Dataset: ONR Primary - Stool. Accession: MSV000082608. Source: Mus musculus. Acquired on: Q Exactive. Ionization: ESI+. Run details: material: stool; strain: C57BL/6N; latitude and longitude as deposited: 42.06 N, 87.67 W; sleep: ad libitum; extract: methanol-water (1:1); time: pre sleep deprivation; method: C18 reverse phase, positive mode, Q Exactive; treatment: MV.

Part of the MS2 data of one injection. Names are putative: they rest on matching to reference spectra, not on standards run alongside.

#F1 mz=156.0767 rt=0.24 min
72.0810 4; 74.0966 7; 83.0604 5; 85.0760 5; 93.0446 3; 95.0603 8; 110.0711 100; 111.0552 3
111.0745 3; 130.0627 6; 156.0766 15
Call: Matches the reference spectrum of histidine. Formula C6H9N3O2, ion [M+H]+, structure NC(Cc1cnc[nH]1)C(=O)O.
Peak assignments: 156.0766 precursor; 110.0711 C5H8N3+ histidine immonium; 95.0603 C5H7N2+ (CH3NO2 lost); 93.0446 C5H5N2+ (CH5NO2 lost); 83.0604 C4H7N2+ (*Cc1cnc[nH]1)

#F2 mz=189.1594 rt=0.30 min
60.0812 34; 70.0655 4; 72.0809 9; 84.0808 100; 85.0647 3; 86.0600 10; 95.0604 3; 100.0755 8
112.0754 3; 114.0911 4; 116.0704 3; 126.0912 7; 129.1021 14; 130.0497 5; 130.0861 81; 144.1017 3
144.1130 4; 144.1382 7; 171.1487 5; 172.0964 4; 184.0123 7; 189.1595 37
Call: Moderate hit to Nepsilon,nepsilon,nepsilon-trimethyllysine, C[N+](C)(C)CCCCC(N)C(=O)[O-]; C9H20N2O2 as [M+H]+. The formula is firmer than the structure.
Peak assignments: 189.1595 precursor; 144.1382 C8H18NO+ (CH3NO lost); 130.0861 C6H12NO2+ (C3H9N lost); 84.0808 C5H10N+; 60.0812 C3H10N+

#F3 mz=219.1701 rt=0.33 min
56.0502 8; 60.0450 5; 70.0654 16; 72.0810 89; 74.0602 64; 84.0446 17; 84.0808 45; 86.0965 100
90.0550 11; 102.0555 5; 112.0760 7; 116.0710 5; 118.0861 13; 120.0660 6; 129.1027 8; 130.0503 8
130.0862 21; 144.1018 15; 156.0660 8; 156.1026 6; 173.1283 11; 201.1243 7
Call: Composition C10H23N2O3+; not identified further.
Peak assignments: 173.1283 C8H17N2O2+ (C2H6O lost); 156.1026 C8H14NO2+ (C2H9NO lost); 144.1018 C7H14NO2+ (C3H9NO lost); 130.0862 C6H12NO2+ (C4H11NO lost); 129.1027 C6H13N2O+ (C4H10O2 lost); 120.0660 C4H10NO3+ (C6H13N lost); 118.0861 C5H12NO2+; 116.0710 C5H10NO2+; 112.0760 C6H10NO+; 102.0555 C4H8NO2+; 90.0550 C3H8NO2+; 86.0965 C5H12N+; 84.0808 C5H10N+; 84.0446 C4H6NO+; 74.0602 C3H8NO+; 72.0810 C4H10N+; 70.0654 C4H8N+; 60.0450 C2H6NO+; 56.0502 C3H6N+

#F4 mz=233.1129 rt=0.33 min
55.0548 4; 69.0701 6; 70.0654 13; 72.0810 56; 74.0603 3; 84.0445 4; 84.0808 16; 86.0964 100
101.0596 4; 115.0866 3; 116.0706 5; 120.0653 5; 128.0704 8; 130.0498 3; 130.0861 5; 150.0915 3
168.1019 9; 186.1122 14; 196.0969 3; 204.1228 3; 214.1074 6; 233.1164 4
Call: Ion C9H17N2O5+, likely [M+H]+ of C9H16N2O5; structure open. Likely class: Carboxylic acids and derivatives.
Peak assignments: 130.0861 C6H12NO2+; 128.0704 C6H10NO2+; 120.0653 C4H10NO3+; 116.0706 C5H10NO2+; 86.0964 C5H12N+; 84.0808 C5H10N+; 72.0810 C4H10N+; 70.0654 C4H8N+; 69.0701 C5H9+

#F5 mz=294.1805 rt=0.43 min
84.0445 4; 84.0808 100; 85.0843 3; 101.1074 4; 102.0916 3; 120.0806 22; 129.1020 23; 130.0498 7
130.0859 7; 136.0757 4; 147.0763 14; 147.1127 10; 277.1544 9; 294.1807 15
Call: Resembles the [M+H]+ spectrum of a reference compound (NCCCCC(NC(=O)Cc1ccccc1)C(=O)O, m/z 265.1547); the precursor differs by +CH3N. Ion C15H24N3O3+, neutral C15H23N3O3. The formula is firmer than the structure.
Peak assignments: 294.1807 precursor; 277.1544 C15H21N2O3+ (NH3 lost); 147.1127 C6H15N2O2+; 136.0757 C8H10NO+; 130.0859 C6H12NO2+; 129.1020 C6H13N2O+; 120.0806 C8H10N+; 102.0916 C5H12NO+; 101.1074 C5H13N2+; 84.0808 C5H10N+

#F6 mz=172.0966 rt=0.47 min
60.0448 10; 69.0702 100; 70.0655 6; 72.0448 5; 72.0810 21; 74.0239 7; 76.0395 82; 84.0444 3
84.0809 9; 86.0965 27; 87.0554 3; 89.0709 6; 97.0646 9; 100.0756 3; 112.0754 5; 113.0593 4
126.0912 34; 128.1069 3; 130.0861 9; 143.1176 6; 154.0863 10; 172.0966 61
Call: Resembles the [M+H]+ spectrum of 3,4,5,6-Tetrahydrohippuric acid (O=C(O)C=NC(=O)C1CCCCC1, m/z 184.0968); the precursor differs by -C. Ion C8H14NO3+, neutral C8H13NO3. Treat the relationship as a lead only.
Peak assignments: 172.0966 precursor; 154.0863 C8H12NO2+ (H2O lost); 130.0861 C6H12NO2+ (C2H2O lost); 126.0912 C7H12NO+ (CH2O2 lost); 112.0754 C6H10NO+ (C2H4O2 lost); 97.0646 C6H9O+ (C2H5NO2 lost); 84.0809 C5H10N+ (C3H4O3 lost); 76.0395 C2H6NO2+ (C6H8O lost); 74.0239 C2H4NO2+ (C6H10O lost); 72.0810 C4H10N+; 70.0655 C4H8N+; 69.0702 C5H9+

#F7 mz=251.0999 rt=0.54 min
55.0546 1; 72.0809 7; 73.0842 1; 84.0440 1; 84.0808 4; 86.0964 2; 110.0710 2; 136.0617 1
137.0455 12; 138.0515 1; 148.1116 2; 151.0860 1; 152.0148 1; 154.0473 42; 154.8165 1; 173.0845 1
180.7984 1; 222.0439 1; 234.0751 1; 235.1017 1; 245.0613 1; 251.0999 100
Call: Ion C10H16N2NaO4+, likely [M+Na]+ of C10H16N2O4; structure open. Likely class: Carboxylic acids and derivatives. This ion alone may not settle the call.
Peak assignments: 251.0999 precursor; 154.0473 C5H9NNaO3+ (C5H7NO lost); 84.0808 C5H10N+; 72.0809 C4H10N+

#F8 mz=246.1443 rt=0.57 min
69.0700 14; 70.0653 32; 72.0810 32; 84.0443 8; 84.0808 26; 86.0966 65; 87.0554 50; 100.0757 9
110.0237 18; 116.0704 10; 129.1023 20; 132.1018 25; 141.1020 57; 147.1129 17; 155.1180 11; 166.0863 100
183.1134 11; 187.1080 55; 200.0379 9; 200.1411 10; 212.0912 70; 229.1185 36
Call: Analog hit: aspartylleucine | CC(C)CC(NC(=O)C(N)CC(=O)O)C(=O)O | [M+H]+ | delta -0.9840 | +HN -O. Formula C10H19N3O4, [M+H]+. The scaffold is a hypothesis.
Peak assignments: 229.1185 C10H17N2O4+ (NH3 lost); 187.1080 C8H15N2O3+ (C2H5NO lost); 183.1134 C9H15N2O2+ (CH5NO2 lost); 166.0863 C9H12NO2+ (CH8N2O2 lost); 155.1180 C8H15N2O+ (C2H5NO3 lost); 141.1020 C7H13N2O+; 132.1018 C6H14NO2+; 129.1023 C6H13N2O+; 116.0704 C5H10NO2+; 110.0237 C5H4NO2+; 87.0554 C3H7N2O+; 86.0966 C5H12N+; 84.0808 C5H10N+; 84.0443 C4H6NO+; 72.0810 C4H10N+; 70.0653 C4H8N+; 69.0700 C5H9+

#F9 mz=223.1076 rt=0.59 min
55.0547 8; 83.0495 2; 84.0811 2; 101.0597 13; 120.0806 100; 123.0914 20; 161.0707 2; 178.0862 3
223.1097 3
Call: Ion C11H15N2O3+, likely [M+H]+ of C11H14N2O3; structure open. Likely class: Carboxylic acids and derivatives.
Peak assignments: 223.1097 precursor; 123.0914 C7H11N2+; 120.0806 C8H10N+; 101.0597 C5H9O2+; 55.0547 C4H7+

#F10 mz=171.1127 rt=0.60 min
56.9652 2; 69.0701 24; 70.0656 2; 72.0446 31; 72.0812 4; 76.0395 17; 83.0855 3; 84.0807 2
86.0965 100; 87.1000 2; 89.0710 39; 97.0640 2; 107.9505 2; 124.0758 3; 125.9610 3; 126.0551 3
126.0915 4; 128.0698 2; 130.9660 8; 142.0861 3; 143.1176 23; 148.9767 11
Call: Composition C8H15N2O2+; not identified further.
Peak assignments: 143.1176 C7H15N2O+ (CO lost); 126.0915 C7H12NO+ (CH3NO lost); 89.0710 C3H9N2O+ (C5H6O lost); 86.0965 C5H12N+ (C3H3NO2 lost); 76.0395 C2H6NO2+ (C6H9N lost); 72.0446 C3H6NO+ (C5H9NO lost); 69.0701 C5H9+

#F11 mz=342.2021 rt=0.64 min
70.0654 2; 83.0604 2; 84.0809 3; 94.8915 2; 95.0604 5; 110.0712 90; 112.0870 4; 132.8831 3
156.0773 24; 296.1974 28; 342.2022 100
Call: Ion C16H28N3O5+, likely [M+H]+ of C16H27N3O5; structure open. Likely class: Carboxylic acids and derivatives.
Possible structures for C16H27N3O5 [M+H]+ (probability): 0.16 O=C(CC(O)CCCCCCCO)NC(Cc1cnc[nH]1)C(=O)O (in silico); 0.84 not listed
Peak assignments: 342.2022 precursor; 296.1974 C15H26N3O3+ (CH2O2 lost); 156.0773 C6H10N3O2+; 112.0870 C5H10N3+; 110.0712 C5H8N3+; 95.0604 C5H7N2+

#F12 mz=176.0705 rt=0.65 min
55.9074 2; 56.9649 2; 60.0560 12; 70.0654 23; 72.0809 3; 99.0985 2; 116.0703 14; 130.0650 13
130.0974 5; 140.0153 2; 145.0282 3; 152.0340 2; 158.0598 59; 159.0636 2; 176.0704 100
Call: Ion C10H10NO2+, likely [M+H]+ of C10H9NO2; structure open.
Peak assignments: 176.0704 precursor; 158.0598 C10H8NO+ (H2O lost); 145.0282 C9H5O2+ (CH5N lost); 130.0650 C9H8N+ (CH2O2 lost)

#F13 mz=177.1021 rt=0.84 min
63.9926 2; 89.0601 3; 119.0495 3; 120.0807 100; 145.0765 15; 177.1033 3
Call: Composition C10H13N2O+; not identified further.
Possible structures for C10H12N2O [M+H]+ (probability): 0.12 2-amino-1-(2,3-dihydroindol-1-yl)ethanone, NCC(=O)N1CCc2ccccc21; 0.88 not listed
Peak assignments: 177.1033 precursor; 145.0765 C9H9N2+ (CH4O lost); 120.0807 C8H10N+ (C2H3NO lost)

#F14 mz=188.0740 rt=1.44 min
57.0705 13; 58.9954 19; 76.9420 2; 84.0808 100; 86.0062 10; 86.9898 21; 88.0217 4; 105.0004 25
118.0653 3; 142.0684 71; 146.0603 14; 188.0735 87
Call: Ion C8H14NO2S+, likely [M+H]+ of C8H13NO2S; structure open.
Possible structures for C8H13NO2S [M+H]+ (probability): 0.34 2-butan-2-yl-4,5-dihydro-1,3-thiazole-4-carboxylic acid, CCC(C)C1=NC(C(=O)O)CS1; 0.11 CCCCC1=NC(C(=O)O)CS1 (in silico); 0.55 not listed
Peak assignments: 188.0735 precursor; 142.0684 C7H12NS+ (CH2O2 lost); 105.0004 C3H5O2S+ (C5H9N lost); 88.0217 C3H6NS+; 86.9898 C3H3OS+; 86.0062 C3H4NS+; 84.0808 C5H10N+; 58.9954 C2H3S+; 57.0705 C4H9+

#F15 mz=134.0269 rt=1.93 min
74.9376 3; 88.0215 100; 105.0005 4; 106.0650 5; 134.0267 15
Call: C4H7NO2S, seen as [M+H]+. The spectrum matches Thiazolidine-4-carboxylic acid, O=C(O)C1CSCN1 (MSI level 2).
Peak assignments: 134.0267 precursor; 105.0005 C3H5O2S+ (CH3N lost); 88.0215 C3H6NS+ (CH2O2 lost)

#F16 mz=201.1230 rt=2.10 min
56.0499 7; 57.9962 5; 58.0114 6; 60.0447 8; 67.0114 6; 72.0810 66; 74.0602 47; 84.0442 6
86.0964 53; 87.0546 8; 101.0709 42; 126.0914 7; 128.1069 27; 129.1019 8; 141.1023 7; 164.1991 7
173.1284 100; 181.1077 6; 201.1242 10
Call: Composition C9H17N2O3+; not identified further. Likely class: Carboxylic acids and derivatives.
Peak assignments: 201.1242 precursor; 173.1284 C8H17N2O2+ (CO lost); 141.1023 C7H13N2O+ (C2H4O2 lost); 129.1019 C6H13N2O+ (C3H4O2 lost); 128.1069 C7H14NO+ (C2H3NO2 lost); 126.0914 C7H12NO+ (C2H5NO2 lost); 101.0709 C4H9N2O+; 87.0546 C3H7N2O+; 86.0964 C5H12N+; 84.0442 C4H6NO+; 74.0602 C3H8NO+; 72.0810 C4H10N+; 60.0447 C2H6NO+; 56.0499 C3H6N+

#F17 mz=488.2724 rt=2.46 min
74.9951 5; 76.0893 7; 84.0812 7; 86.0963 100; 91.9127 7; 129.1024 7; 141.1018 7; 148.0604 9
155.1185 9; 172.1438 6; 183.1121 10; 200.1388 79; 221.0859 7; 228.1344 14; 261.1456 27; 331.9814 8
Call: Ion C21H38N5O8+, likely [M+H]+ of C21H37N5O8; structure open.
Peak assignments: 228.1344 C10H18N3O3+; 200.1388 C9H18N3O2+; 183.1121 C9H15N2O2+; 172.1438 C8H18N3O+; 155.1185 C8H15N2O+; 148.0604 C5H10NO4+; 141.1018 C7H13N2O+; 129.1024 C6H13N2O+; 86.0963 C5H12N+; 84.0812 C5H10N+

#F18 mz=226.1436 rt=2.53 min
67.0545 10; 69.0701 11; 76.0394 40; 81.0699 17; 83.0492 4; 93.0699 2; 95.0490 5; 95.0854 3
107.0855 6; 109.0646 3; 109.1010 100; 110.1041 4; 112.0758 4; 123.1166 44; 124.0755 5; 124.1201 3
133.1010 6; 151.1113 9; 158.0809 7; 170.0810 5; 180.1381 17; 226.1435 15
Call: Composition C12H20NO3+; not identified further. Likely class: Carboxylic acids and derivatives.
Peak assignments: 226.1435 precursor; 180.1381 C11H18NO+ (CH2O2 lost); 170.0810 C8H12NO3+ (C4H8 lost); 158.0809 C7H12NO3+ (C5H8 lost); 151.1113 C10H15O+ (C2H5NO2 lost); 133.1010 C10H13+ (C2H7NO3 lost); 124.0755 C7H10NO+; 123.1166 C9H15+; 109.1010 C8H13+; 107.0855 C8H11+; 95.0490 C6H7O+; 81.0699 C6H9+; 76.0394 C2H6NO2+; 69.0701 C5H9+; 67.0545 C5H7+

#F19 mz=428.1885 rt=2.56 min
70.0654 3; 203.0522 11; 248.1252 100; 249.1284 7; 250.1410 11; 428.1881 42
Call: Ion C18H31NNaO9+, likely [M+Na]+ of C18H31NO9; structure open.
Peak assignments: 428.1881 precursor; 250.1410 C12H21NNaO3+; 248.1252 C12H19NNaO3+; 203.0522 C6H12NaO6+

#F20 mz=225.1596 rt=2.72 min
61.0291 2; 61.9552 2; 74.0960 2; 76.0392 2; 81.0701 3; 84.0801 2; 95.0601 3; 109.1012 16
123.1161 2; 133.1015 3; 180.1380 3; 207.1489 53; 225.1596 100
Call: Composition C12H21N2O2+; not identified further.
Peak assignments: 225.1596 precursor; 207.1489 C12H19N2O+ (H2O lost); 180.1380 C11H18NO+ (CH3NO lost); 133.1015 C10H13+ (C2H8N2O2 lost); 123.1161 C9H15+; 109.1012 C8H13+; 95.0601 C5H7N2+; 81.0701 C6H9+; 76.0392 C2H6NO2+

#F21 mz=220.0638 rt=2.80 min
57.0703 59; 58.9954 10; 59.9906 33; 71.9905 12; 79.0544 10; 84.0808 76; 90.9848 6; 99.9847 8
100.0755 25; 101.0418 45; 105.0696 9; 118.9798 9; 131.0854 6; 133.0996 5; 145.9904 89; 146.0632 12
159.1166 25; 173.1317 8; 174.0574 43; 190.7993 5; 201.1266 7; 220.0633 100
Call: Ion C8H14NO4S+, likely [M+H]+ of C8H13NO4S; structure open.
Peak assignments: 220.0633 precursor; 174.0574 C7H12NO2S+ (CH2O2 lost); 146.0632 C6H12NOS+ (C2H2O3 lost); 145.9904 C4H4NO3S+ (C4H10O lost); 118.9798 C3H3O3S+; 105.0696 C8H9+; 101.0418 C5H9S+; 100.0755 C5H10NO+; 99.9847 C3H2NOS+; 90.9848 C2H3O2S+; 84.0808 C5H10N+; 79.0544 C6H7+; 71.9905 C2H2NS+; 59.9906 CH2NS+; 58.9954 C2H3S+; 57.0703 C4H9+

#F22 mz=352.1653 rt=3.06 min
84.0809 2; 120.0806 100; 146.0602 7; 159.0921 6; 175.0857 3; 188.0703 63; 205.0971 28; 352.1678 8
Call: [M+H]+ of H-phe-trp-oh (C20H21N3O3); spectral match. NC(Cc1ccccc1)C(=O)NC(Cc1c[nH]c2ccccc12)C(=O)O.
Peak assignments: 352.1678 precursor; 205.0971 C11H13N2O2+ (*NC(Cc1c[nH]c2ccccc12)C(=O)O); 188.0703 C11H10NO2+ (*C(Cc1c[nH]c2ccccc12)C(=O)O); 175.0857 C10H11N2O+; 159.0921 C10H11N2+ tryptophan immonium; 146.0602 C9H8NO+; 120.0806 C8H10N+ phenylalanine immonium

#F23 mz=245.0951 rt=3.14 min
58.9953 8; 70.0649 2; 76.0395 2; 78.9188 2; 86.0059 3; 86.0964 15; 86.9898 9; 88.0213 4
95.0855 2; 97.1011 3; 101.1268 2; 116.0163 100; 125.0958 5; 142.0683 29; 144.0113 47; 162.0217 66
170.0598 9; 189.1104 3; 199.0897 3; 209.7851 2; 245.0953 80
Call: Ion C10H17N2O3S+, likely [M+H]+ of C10H16N2O3S; structure open. Likely class: Carboxylic acids and derivatives.
Peak assignments: 245.0953 precursor; 162.0217 C5H8NO3S+ (C5H9N lost); 144.0113 C5H6NO2S+; 142.0683 C7H12NS+; 125.0958 C8H13O+; 116.0163 C4H6NOS+; 88.0213 C3H6NS+; 86.9898 C3H3OS+; 86.0964 C5H12N+; 58.9953 C2H3S+

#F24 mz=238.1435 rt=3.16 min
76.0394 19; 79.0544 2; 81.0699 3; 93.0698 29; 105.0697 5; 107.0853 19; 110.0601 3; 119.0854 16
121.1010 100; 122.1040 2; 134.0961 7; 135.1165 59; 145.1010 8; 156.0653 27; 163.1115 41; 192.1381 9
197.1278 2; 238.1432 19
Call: Composition C13H20NO3+; not identified further. Likely class: Carboxylic acids and derivatives.
Peak assignments: 238.1432 precursor; 192.1381 C12H18NO+ (CH2O2 lost); 163.1115 C11H15O+ (C2H5NO2 lost); 156.0653 C7H10NO3+ (C6H10 lost); 145.1010 C11H13+ (C2H7NO3 lost); 135.1165 C10H15+; 134.0961 C9H12N+; 121.1010 C9H13+; 119.0854 C9H11+; 107.0853 C8H11+; 105.0697 C8H9+; 93.0698 C7H9+; 76.0394 C2H6NO2+

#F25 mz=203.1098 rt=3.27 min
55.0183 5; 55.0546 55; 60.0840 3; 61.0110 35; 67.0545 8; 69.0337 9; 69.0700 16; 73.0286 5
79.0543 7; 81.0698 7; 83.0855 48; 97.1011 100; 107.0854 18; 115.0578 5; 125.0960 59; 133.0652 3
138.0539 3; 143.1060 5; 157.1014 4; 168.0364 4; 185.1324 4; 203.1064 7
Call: Composition C10H19O2S+; not identified further.
Peak assignments: 143.1060 C8H15O2+ (C2H4S lost); 125.0960 C8H13O+ (C2H6OS lost); 115.0578 C6H11S+ (C4H8O2 lost); 107.0854 C8H11+ (C2H8O2S lost); 97.1011 C7H13+; 83.0855 C6H11+; 81.0698 C6H9+; 79.0543 C6H7+; 73.0286 C3H5O2+; 69.0700 C5H9+; 69.0337 C4H5O+; 67.0545 C5H7+; 61.0110 C2H5S+; 55.0546 C4H7+; 55.0183 C3H3O+
